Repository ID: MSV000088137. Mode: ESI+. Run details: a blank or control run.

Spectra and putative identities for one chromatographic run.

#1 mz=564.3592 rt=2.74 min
87.0442[153] [C4H7O2+]
89.0597[1000] [C4H9O2+]
90.0630[81]
133.0862[678] [C6H13O3+]
177.1123[157] [C8H17O4+]
208.9310[43]
217.7783[41]
519.7914[55]
Assignment: C24H50O13, seen as [M+NH4]+; assigned to dodecaethylene glycol, OCCOCCOCCOCCOCCOCCOCCOCCOCCOCCOCCOCCO.
Candidates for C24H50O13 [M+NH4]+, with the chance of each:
dodecaethylene glycol, OCCOCCOCCOCCOCCOCCOCCOCCOCCOCCOCCOCCO (0.95)
not listed (0.05)

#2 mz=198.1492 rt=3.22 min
57.0704[118] [C4H9+]
62.9821[307]
67.0546[180] [C5H7+]
69.0702[569] [C5H9+]
71.0495[221] [C4H7O+]
74.0967[359] [C4H12N+]
79.0544[125] [C6H7+]
81.0700[365] [C6H9+]
83.0856[141] [C6H11+]
85.0648[143] [C5H9O+]
93.0699[340] [C7H9+]
95.0856[412] [C7H11+]
97.0649[411] [C6H9O+]
100.0757[181] [C5H10NO+ (C6H10O lost)]
106.9920[859]
107.0855[309] [C8H11+ (C3H9NO2 lost)]
109.1013[208] [C8H13+ (C3H7NO2 lost)]
111.0805[169] [C7H11O+ (C4H9NO lost)]
121.1014[236] [C9H13+ (C2H7NO2 lost)]
123.0806[315] [C8H11O+ (C3H9NO lost)]
125.0027[897]
128.9510[576]
135.1171[903] [C10H15+ (CH5NO2 lost)]
135.9456[129]
146.9615[245]
152.1434[637] [C10H18N+ (CH2O2 lost)]
153.1274[379] [C10H17O+ (CH3NO lost)]
153.1387[125]
158.0029[862]
158.9611[240]
163.1116[167] [C11H15O+ (H2O + NH3 lost)]
170.1539[181] [C10H20NO+ (CO lost)]
176.0137[327]
180.1385[165] [C11H18NO+ (H2O lost)]
181.1223[130] [C11H17O2+ (NH3 lost)]
198.1492[1000] [precursor]
Assignment: Ion formula C11H20NO2+; adduct and structure open. This ion alone may not settle the call.

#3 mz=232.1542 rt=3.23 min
55.0547[89] [C4H7+]
57.0340[49] [C3H5O+]
59.0496[59] [C3H7O+]
69.0702[87] [C5H9+]
73.0650[42] [C4H9O+]
79.0543[51] [C6H7+]
91.8887[52]
95.0855[225] [C7H11+]
96.9218[45]
97.0648[1000] [C6H9O+]
99.0441[435] [C5H7O2+]
101.0598[120] [C5H9O2+]
109.1014[78] [C8H13+]
111.0804[40] [C7H11O+]
115.0756[83] [C6H11O2+]
123.0805[259] [C8H11O+]
137.0965[68] [C9H13O+ (C2H9NO3 lost)]
157.0858[64] [C8H13O3+ (C3H9NO lost)]
164.9205[175]
164.9302[254]
215.1275[60] [C11H19O4+ (NH3 lost)]
Assignment: C11H22NO4+; most likely C11H18O4 as [M+NH4]+. No structure assigned.

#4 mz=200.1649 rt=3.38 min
55.0547[88] [C4H7+]
55.9349[102]
67.0546[287] [C5H7+]
69.0702[288] [C5H9+]
71.0494[250] [C4H7O+]
74.0967[160]
81.0700[1000] [C6H9+]
83.0856[75] [C6H11+]
85.0648[588] [C5H9O+]
88.9683[85]
95.0855[865] [C7H11+]
96.0888[75]
99.0803[85] [C6H11O+]
105.0699[115] [C8H9+ (C3H13NO2 lost)]
107.0856[96] [C8H11+ (C3H11NO2 lost)]
115.9794[236]
119.0857[122] [C9H11+ (C2H11NO2 lost)]
121.1012[181] [C9H13+ (C2H9NO2 lost)]
123.0805[130] [C8H11O+ (C3H11NO lost)]
123.1170[154] [C9H15+ (C2H7NO2 lost)]
128.1436[263]
128.9509[490]
131.9744[827]
132.9698[95]
135.9455[225]
137.1327[78] [C10H17+ (CH5NO2 lost)]
146.9614[288]
147.1170[589] [C11H15+ (2 H2O + NH3 lost)]
149.9850[163]
153.9559[79]
158.9613[180]
159.9691[294]
165.1275[335] [C11H17O+ (H2O + NH3 lost)]
177.9801[291]
183.1383[234] [C11H19O2+ (NH3 lost)]
200.1650[81] [precursor]
Assignment: Ion formula C11H22NO2+; adduct and structure open.

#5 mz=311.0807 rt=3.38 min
68.0497[30]
90.9766[39]
92.0494[137] [C6H6N+]
101.0598[31]
108.0444[276] [C6H6NO+]
123.0417[32]
155.0688[61]
156.0114[673] [C6H6NO2S+]
156.0767[688] [C6H10N3O2+]
157.0150[32]
157.0800[63]
218.0231[115] [C6H8N3O4S+ (C6H7N lost)]
237.1097[28]
245.1032[163] [C12H13N4O2+ (H2O2S lost)]
311.0807[1000] [precursor]
Assignment: [M+H]+, C12H14N4O4S, c1(OC)cc(NS(=O)(=O)c2ccc(N)cc2)nc(OC)n1, Sulfadimethoxine [level 2] Ambiguous: Sulfadoxine (COc1ncnc(NS(=O)(=O)c2ccc(N)cc2)c1OC) fits too.

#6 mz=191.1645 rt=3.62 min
57.0704[171] [C4H9+]
59.0496[1000] [C3H7O+]
128.0194[262]
Assignment: C10H23O3+; most likely C10H22O3 as [M+H]+. No structure assigned.
Candidates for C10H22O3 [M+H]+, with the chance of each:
1-(1-butoxypropan-2-yloxy)propan-2-ol, CCCCOCC(C)OCC(C)O (0.27)
2-(2-butoxypropoxy)propan-1-ol, CCCCOC(C)COC(C)CO (0.05)
3-(3-butoxypropoxy)propan-1-ol, CCCCOCCCOCCCO (in silico) (0.03)
1-(2-butoxypropoxy)propan-2-ol, CCCCOC(C)COCC(C)O (0.03)
not listed (0.62)

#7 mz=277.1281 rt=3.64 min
80.9480[91]
105.0183[68] [C3H5O4+]
129.0184[103] [C5H5O4+]
133.0498[129] [C5H9O4+]
157.0496[1000] [C7H9O4+]
158.0529[71]
Assignment: Triethyl citrate, C12H20O7, [M+H]+, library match (level 2). SMILES O=C(OCC)C(O)(CC(=O)OCC)CC(=O)OCC

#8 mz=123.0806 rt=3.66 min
56.9652[221]
70.0129[195]
79.0180[827] [C5H3O+ (C3H8 lost)]
81.0700[34] [C6H9+ (C2H2O lost)]
83.0605[40]
84.0445[61]
88.0232[377]
96.0444[38]
100.0243[72]
123.0806[1000] [precursor]
Assignment: C8H11O+; most likely C8H10O as [M+H]+. No structure assigned.

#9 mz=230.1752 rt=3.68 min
59.0496[43] [C3H7O+]
67.0546[40] [C5H7+]
81.0701[45] [C6H9+]
83.0855[48] [C6H11+]
91.8883[42]
95.0856[108] [C7H11+]
97.0649[125] [C6H9O+]
99.0441[53] [C5H7O2+]
107.0855[63] [C8H11+]
109.1014[141] [C8H13+]
111.0806[107] [C7H11O+]
119.0856[101] [C9H11+]
121.1014[265] [C9H13+]
123.0806[62] [C8H11O+]
135.1171[64] [C10H15+ (C2H9NO3 lost)]
137.0964[318] [C9H13O+ (C3H11NO2 lost)]
138.0998[40]
149.1326[307] [C11H17+ (CH7NO3 lost)]
153.1276[43] [C10H17O+ (C2H7NO2 lost)]
155.1066[43] [C9H15O2+ (C3H9NO lost)]
157.0494[51]
159.1169[55] [C12H15+ (H9NO3 lost)]
167.1431[119] [C11H19O+ (CH5NO2 lost)]
177.1277[337] [C12H17O+ (2 H2O + NH3 lost)]
178.1309[60]
195.1385[1000] [C12H19O2+ (H2O + NH3 lost)]
196.1419[101]
208.9551[49]
212.1650[66] [C12H22NO2+ (H2O lost)]
213.1488[194] [C12H21O3+ (NH3 lost)]
Assignment: C12H24NO3+; most likely C12H20O3 as [M+NH4]+. No structure assigned.

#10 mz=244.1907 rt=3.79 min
81.0700[96] [C6H9+]
83.0856[91] [C6H11+]
95.0855[75] [C7H11+]
97.1012[49] [C7H13+]
107.0856[56] [C8H11+]
121.1014[61] [C9H13+]
163.1481[173] [C12H19+ (CH7NO3 lost)]
173.1327[51] [C13H17+ (H9NO3 lost)]
180.1749[304] [C12H22N+ (CH2O2 + H2O lost)]
181.1588[60] [C12H21O+ (CH5NO2 lost)]
181.1781[42]
198.1857[62] [C12H24NO+ (CH2O2 lost)]
208.1698[117] [C13H22NO+ (2 H2O lost)]
226.1801[1000] [C13H24NO2+ (H2O lost)]
227.1836[163]
Assignment: C13H26NO3+; most likely C13H25NO3 as [M+H]+. No structure assigned.
Candidates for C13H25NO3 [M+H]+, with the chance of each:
13-amino-13-oxotridecanoic acid, NC(=O)CCCCCCCCCCCC(=O)O (in silico) (0.21)
not listed (0.79)

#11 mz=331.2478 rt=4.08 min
55.0547[93] [C4H7+]
57.0703[156] [C4H9+]
67.0546[170] [C5H7+]
69.0701[227] [C5H9+]
71.0858[269] [C5H11+]
79.0544[101] [C6H7+]
81.0700[370] [C6H9+]
83.0856[85] [C6H11+]
85.1012[359] [C6H13+]
93.0699[225] [C7H9+]
95.0855[447] [C7H11+]
97.0648[191] [C6H9O+]
97.1011[130] [C7H13+]
99.0806[152] [C6H11O+]
107.0857[160] [C8H11+]
109.1012[104] [C8H13+]
113.0961[323] [C7H13O+]
121.1013[524] [C9H13+]
128.9536[240]
133.1015[89] [C10H13+]
135.1171[97] [C10H15+]
139.1119[484] [C9H15O+]
141.1276[106]
147.1171[216] [C11H15+]
149.0598[222] [C9H9O2+]
149.0962[107] [C10H13O+]
151.1118[106] [C10H15O+]
155.1067[97]
161.1325[101] [C12H17+]
165.1274[168] [C11H17O+]
183.1382[143] [C11H19O2+]
203.1281[212] [C10H19O4+]
277.2161[604] [C18H29O2+ (3 H2O lost)]
278.2191[120]
295.2267[1000] [C18H31O3+ (2 H2O lost)]
296.2299[253]
Assignment: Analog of FA 18:1;O2; mass difference +15.9949, +O. So [M+H]+ of C18H34O5. Reads as an extra oxygen (hydroxylated or oxidized form). The scaffold is a hypothesis.

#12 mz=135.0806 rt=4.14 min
91.0543[178] [C7H7+ (C2H4O lost)]
105.0699[109] [C8H9+ (CH2O lost)]
107.0856[1000] [C8H11+ (CO lost)]
108.0891[109]
109.0651[48] [C7H9O+ (C2H2 lost)]
135.0808[137] [precursor]
Assignment: Ion formula C9H11O+; adduct and structure open.

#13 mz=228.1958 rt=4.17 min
55.0547[193] [C4H7+]
67.0545[290] [C5H7+]
69.0701[221] [C5H9+]
71.0494[56] [C4H7O+]
79.0543[46] [C6H7+]
81.0700[443] [C6H9+]
83.0856[434] [C6H11+]
85.0648[61] [C5H9O+]
91.0542[50] [C7H7+]
93.0699[118] [C7H9+]
95.0855[1000] [C7H11+]
96.0888[84]
97.0648[92] [C6H9O+]
97.1012[304] [C7H13+]
105.0699[68] [C8H9+]
107.0855[85] [C8H11+]
109.1012[702] [C8H13+]
110.1046[64]
111.0805[119] [C7H11O+]
111.1168[49] [C8H15+]
119.0856[182] [C9H11+]
121.1013[70] [C9H13+]
123.0805[57] [C8H11O+]
123.1169[90] [C9H15+]
133.1013[234] [C10H13+ (C3H13NO2 lost)]
135.1169[64] [C10H15+ (C3H11NO2 lost)]
137.0964[91]
147.1170[132] [C11H15+ (C2H11NO2 lost)]
149.1325[72] [C11H17+ (C2H9NO2 lost)]
151.1482[111] [C11H19+ (C2H7NO2 lost)]
175.1482[716] [C13H19+ (2 H2O + NH3 lost)]
176.1515[118]
193.1590[313] [C13H21O+ (H2O + NH3 lost)]
194.1623[51]
211.1693[105] [C13H23O2+ (NH3 lost)]
228.1956[147] [precursor]
Assignment: Ion formula C13H26NO2+; adduct and structure open.

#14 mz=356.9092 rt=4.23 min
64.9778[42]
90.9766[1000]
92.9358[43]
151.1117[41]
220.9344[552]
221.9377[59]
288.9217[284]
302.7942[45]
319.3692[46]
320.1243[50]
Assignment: Unknown.

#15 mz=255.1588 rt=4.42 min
57.0704[193] [C4H9+]
69.0701[186] [C5H9+]
72.0810[86]
83.0856[234] [C6H11+]
87.0441[117] [C4H7O2+]
89.0597[258]
91.8877[118]
95.0856[287] [C7H11+]
97.0648[217] [C6H9O+]
97.1014[99] [C7H13+]
99.0439[93] [C5H7O2+]
101.0598[129] [C5H9O2+]
107.0857[103] [C8H11+]
109.1013[245] [C8H13+]
111.0807[105] [C7H11O+]
117.0548[134] [C5H9O3+]
120.9873[211]
121.1013[634] [C9H13+]
123.0805[360] [C8H11O+]
128.9535[155]
135.1171[238] [C10H15+]
137.0963[1000] [C9H13O+]
139.1121[182] [C9H15O+]
144.0935[85]
159.1168[327] [C12H15+ (C2H8O4 lost)]
167.0856[294] [C13H11+ (CH12O4 lost)]
177.1275[267] [C12H17O+ (C2H6O3 lost)]
179.1066[94] [C11H15O2+ (C3H8O2 lost)]
186.9122[145]
195.1382[89] [C12H19O2+ (C2H4O2 lost)]
197.1170[354] [C11H17O3+ (C3H6O lost)]
204.9224[86]
212.2374[196]
232.9275[96]
237.1855[93]
239.1489[104]
Assignment: Ion formula C14H23O4+; adduct and structure open.

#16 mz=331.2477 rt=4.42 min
57.0703[140] [C4H9+]
67.0545[162] [C5H7+]
69.0702[228] [C5H9+]
79.0544[104] [C6H7+]
80.9480[106]
81.0699[235] [C6H9+]
83.0855[130] [C6H11+]
85.1012[291] [C6H13+]
90.9765[89]
93.0699[170] [C7H9+]
95.0855[497] [C7H11+]
97.1012[87] [C7H13+]
99.0804[191] [C6H11O+]
107.0856[96] [C8H11+]
113.0961[379] [C7H13O+]
119.0856[84] [C9H11+]
121.1012[561] [C9H13+]
128.9536[420]
133.1015[124] [C10H13+]
139.1121[321] [C9H15O+]
147.1171[175] [C11H15+]
149.0598[519] [C9H9O2+]
149.0962[97] [C10H13O+]
151.1118[146] [C10H15O+]
161.1325[119] [C12H17+]
165.1275[204] [C11H17O+]
167.1073[101] [C10H15O2+]
183.1379[81] [C11H19O2+]
185.1175[202]
193.1228[93]
203.1281[204] [C10H19O4+]
211.1330[137]
277.2160[652] [C18H29O2+ (3 H2O lost)]
278.2198[117]
295.2267[1000] [C18H31O3+ (2 H2O lost)]
296.2301[239]
Assignment: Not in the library, but it fragments like FA 18:1;O2 offset by +15.9949 = +O. Ion C18H35O5+, neutral C18H34O5. The link is tentative.

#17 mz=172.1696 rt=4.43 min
57.0703[42] [C4H9+]
67.0546[23] [C5H7+]
69.0701[18] [C5H9+]
71.0494[14] [C4H7O+]
71.0858[18] [C5H11+]
72.0446[35] [C3H6NO+]
72.0810[18] [C4H10N+]
74.0603[49] [C3H8NO+ (C7H14 lost)]
81.0699[14] [C6H9+ (C4H13NO lost)]
83.0855[12] [C6H11+ (C4H11NO lost)]
85.0648[15] [C5H9O+ (C5H13N lost)]
86.0965[36] [C5H12N+ (C5H10O lost)]
88.0757[191] [C4H10NO+ (C6H12 lost)]
89.0709[39]
95.0855[25] [C7H11+ (C3H11NO lost)]
97.0646[15]
100.0756[10] [C5H10NO+ (C5H12 lost)]
100.1121[230] [C6H14N+ (C4H8O lost)]
101.1155[14]
102.0914[129] [C5H12NO+ (C5H10 lost)]
109.1013[30] [C8H13+ (C2H9NO lost)]
111.0805[11]
114.0912[12] [C6H12NO+ (C4H10 lost)]
116.1071[36] [C6H14NO+ (C4H8 lost)]
122.0194[67]
125.0964[12]
128.1071[11] [C7H14NO+ (C3H8 lost)]
128.1435[74] [C8H18N+ (C2H4O lost)]
130.9663[18]
131.9300[16]
132.0037[48]
142.1465[12]
148.9772[24]
149.9404[19]
150.0142[112]
172.1696[1000] [precursor]
Assignment: C10H22NO+; most likely C10H21NO as [M+H]+. No structure assigned.
Candidates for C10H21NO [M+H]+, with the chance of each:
N,N-Dimethyloctanamide, CCCCCCCC(=O)N(C)C (0.08)
N-pentylpentanamide, CCCCCNC(=O)CCCC (0.05)
Decanamide, CCCCCCCCCC(N)=O (0.05)
not listed (0.82)

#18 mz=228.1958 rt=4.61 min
55.0547[205] [C4H7+]
67.0545[369] [C5H7+]
69.0702[179] [C5H9+]
81.0701[472] [C6H9+]
83.0856[350] [C6H11+]
86.0966[104] [C5H12N+]
90.9766[699]
91.9800[214]
92.9809[127]
93.0698[154] [C7H9+]
95.0855[1000] [C7H11+]
97.0649[129] [C6H9O+]
97.1012[286] [C7H13+]
105.0699[97] [C8H9+]
107.0857[157] [C8H11+]
109.0648[155] [C7H9O+]
109.1013[527] [C8H13+]
111.0804[109] [C7H11O+]
119.0859[201] [C9H11+]
121.1014[137] [C9H13+]
123.0805[97] [C8H11O+]
124.0840[90]
133.1014[200] [C10H13+ (C3H13NO2 lost)]
137.0964[145]
147.1171[226] [C11H15+ (C2H11NO2 lost)]
149.1326[90] [C11H17+ (C2H9NO2 lost)]
151.1120[125] [C10H15O+ (C3H11NO lost)]
151.1480[88] [C11H19+ (C2H7NO2 lost)]
163.9650[99]
175.1485[569] [C13H19+ (2 H2O + NH3 lost)]
176.1519[94]
193.1592[216] [C13H21O+ (H2O + NH3 lost)]
195.1384[159]
211.1696[108] [C13H23O2+ (NH3 lost)]
213.1859[94]
228.1956[95] [precursor]
Assignment: Ion formula C13H26NO2+; adduct and structure open.
